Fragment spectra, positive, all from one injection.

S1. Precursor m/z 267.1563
109.0633 <1> [C5H10NaO+] | 121.0646 <1> | 123.0455 <1> | 131.0838 <1> | 135.0768 <1> | 141.0695 <1> | 144.0582 <1> | 159.0805 <1> | 161.0950 <1> | 249.1456 <16> [C13H22NaO3+ loss of H2O] | 250.1473 <2> | 265.1418 <2> | 267.1562 <100> [C13H24NaO4+ (precursor)]
Result: The ion is C13H24NaO4+. Possibly formed in the source. It comes off at 236 s.

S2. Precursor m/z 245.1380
79.0551 <33> [C6H7+] | 81.0707 <23> [C6H9+] | 83.0498 <8> [C5H7O+] | 83.0862 <44> [C6H11+] | 91.0554 <14> [C7H7+] | 93.0704 <8> [C7H9+] | 97.1017 <100> [C7H13+] | 101.0968 <10> [C6H13O+] | 105.0690 <7> [C8H9+] | 107.0858 <43> [C8H11+] | 111.0800 <7> [C7H11O+] | 117.0693 <9> [C9H9+] | 125.0957 <81> | 135.0801 <18> [C9H11O+] | 171.1008 <34> [C9H15O3+ loss of C3H6O2] | 189.1124 <13> [C9H17O4+ loss of C3H4O] | 227.1278 <14> [C12H19O4+ loss of H2O] | 245.1384 <19> [C12H21O5+ (precursor)]
Result: The ion is C12H21O5+. It comes off at 240 s.

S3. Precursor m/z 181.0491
65.0401 <17> | 80.0290 <6> | 81.0348 <14> | 82.0418 <42> | 85.0275 <12> [C4H5O2+ loss of C5H4O2] | 93.0333 <10> [C6H5O+ loss of C3H4O3] | 93.0698 <6> [C7H9+ loss of C2O4] | 95.0128 <31> [C5H3O2+ loss of C4H6O2] | 108.0209 <100> [C6H4O2+•] | 110.0359 <28> [C6H6O2+•] | 123.0076 <93> | 124.0133 <7> | 125.0595 <15> [C7H9O2+ loss of C2O2] | 137.0229 <39> [C7H5O3+ loss of C2H4O] | 138.0305 <40> [C7H6O3+•] | 153.0555 <18> [C8H9O3+ loss of CO] | 171.0668 <7> | 181.0489 <37> [C9H9O4+ (precursor)]
Result: The ion is C9H9O4+. Class: Benzene and substituted derivatives. It comes off at 233 s.

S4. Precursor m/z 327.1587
103.0547 <6> [C8H7+] | 105.0705 <5> [C8H9+] | 131.0484 <16> [C9H7O+] | 133.0653 <15> [C9H9O+] | 135.0799 <10> [C9H11O+] | 137.0598 <100> [C8H9O2+] | 138.0626 <5> | 145.0643 <10> [C10H9O+] | 151.0755 <9> [C9H11O2+] | 163.0748 <28> [C10H11O2+] | 181.0482 <7> [C9H9O4+] | 211.0640 <5> | 229.0739 <8> | 247.0849 <6> | 283.1214 <7> | 301.1320 <7> | 325.1612 <8> | 325.1986 <33>
Result: The ion is C20H23O4+. It comes off at 240 s.
Structure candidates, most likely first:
- Secoisolariciresinol, COc1cc(CC(CO)C(CO)Cc2ccc(O)c(OC)c2)ccc1O as [M+H-2H2O]+ (0.18)
- CC=Cc1cc(OC)c2c(c1)C(C)C(c1ccc(O)c(OC)c1)O2 as [M+H]+ (0.07)
- not listed (0.75)

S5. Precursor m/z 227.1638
81.0703 <15> [C6H9+] | 93.0706 <27> [C7H9+] | 95.0497 <16> [C6H7O+] | 95.0865 <19> [C7H11+] | 97.0647 <21> [C6H9O+] | 105.0687 <15> [C8H9+] | 107.0853 <33> [C8H11+] | 109.0651 <24> [C7H9O+] | 109.1017 <100> [C8H13+] | 121.1004 <20> [C9H13+] | 123.0801 <77> [C8H11O+] | 123.1163 <20> [C9H15+] | 125.0957 <16> | 131.0856 <21> [C10H11+ loss of C3H12O3] | 133.1006 <41> [C10H13+ loss of C3H10O3] | 137.0959 <21> [C9H13O+ loss of C4H10O2] | 149.1334 <21> [C11H17+ loss of C2H6O3] | 151.1107 <66> [C10H15O+ loss of C3H8O2]
Result: Likely formula C13H22O3 ([M+H]+, ion C13H23O3+). It comes off at 238 s.
Structure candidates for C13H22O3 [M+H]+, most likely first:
- 6,6-dimethyl-2,5,10-undecanetrione, CC(=O)CCCC(C)(C)C(=O)CCC(C)=O (0.19)
- not listed (0.81)

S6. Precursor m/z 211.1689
67.0560 <24> | 81.0719 <21> | 84.9594 <16> | 91.0553 <31> [C7H7+] | 93.0712 <35> | 95.0489 <21> [C6H7O+] | 95.0857 <75> [C7H11+] | 105.0692 <26> [C8H9+] | 107.0854 <30> [C8H11+] | 109.0654 <39> [C7H9O+] | 109.1017 <100> [C8H13+] | 121.1014 <21> [C9H13+ loss of C4H10O2] | 123.0793 <65> [C8H11O+ loss of C5H12O] | 133.1006 <57> [C10H13+ loss of C3H10O2] | 135.1163 <60> [C10H15+ loss of C3H8O2] | 137.0945 <19> | 151.1101 <43> | 151.1486 <20> [C11H19+ loss of C2H4O2]
Result: The ion is C13H23O2+. It comes off at 249 s.

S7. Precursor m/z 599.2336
137.0607 <3> | 155.0706 <4> | 167.0698 <4> [C9H11O3+] | 173.0593 <4> | 181.0491 <100> [C9H9O4+] | 182.0523 <9> | 185.0403 <3> | 199.0598 <7> [C9H11O5+] | 205.0453 <5> | 205.0864 <10> [C12H13O3+] | 217.0843 <3> | 307.1510 <3> | 325.0917 <5> [C15H17O8+] | 343.1011 <6> [C15H19O9+] | 440.1433 <6> | 441.1516 <7> | 597.2232 <4> | 599.2308 <4> [C28H39O14+ (precursor)]
Result: Likely formula C28H38O14 ([M+H]+, ion C28H39O14+). It comes off at 245 s.

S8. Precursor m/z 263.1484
79.0557 <16> | 81.0706 <14> [C6H9+] | 83.0867 <37> [C6H11+] | 97.1017 <100> [C7H13+] | 98.1056 <5> | 105.0701 <5> | 107.0854 <35> [C8H11+] | 123.0795 <6> | 125.0962 <99> | 126.0976 <6> | 135.0805 <18> [C9H11O+] | 143.1069 <6> [C8H15O2+] | 153.0900 <8> [C9H13O2+] | 171.1008 <40> [C9H15O3+ loss of C3H8O3] | 189.1114 <18> [C9H17O4+ loss of C3H6O2] | 227.1266 <28> [C12H19O4+ loss of 2 H2O] | 228.1292 <7> | 245.1349 <10>
Result: [M+H]+ of C12H22O6. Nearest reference: MG 9:1;O2; the fit is partial. Only the carbons, unsaturation and extra oxygens of the chain are known. (monoacylglycerol). It comes off at 242 s.

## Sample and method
Organism or sample type: Homo sapiens
Mass spectrometer: maXis
Study design: Human fecal samples analysed by untargeted LC-MS metabolomics.
Preparation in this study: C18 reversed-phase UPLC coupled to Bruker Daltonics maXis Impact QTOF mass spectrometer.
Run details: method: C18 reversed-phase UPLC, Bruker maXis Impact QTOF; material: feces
Project: ONR - Human- QTOF
Keywords: human, fecal
MassIVE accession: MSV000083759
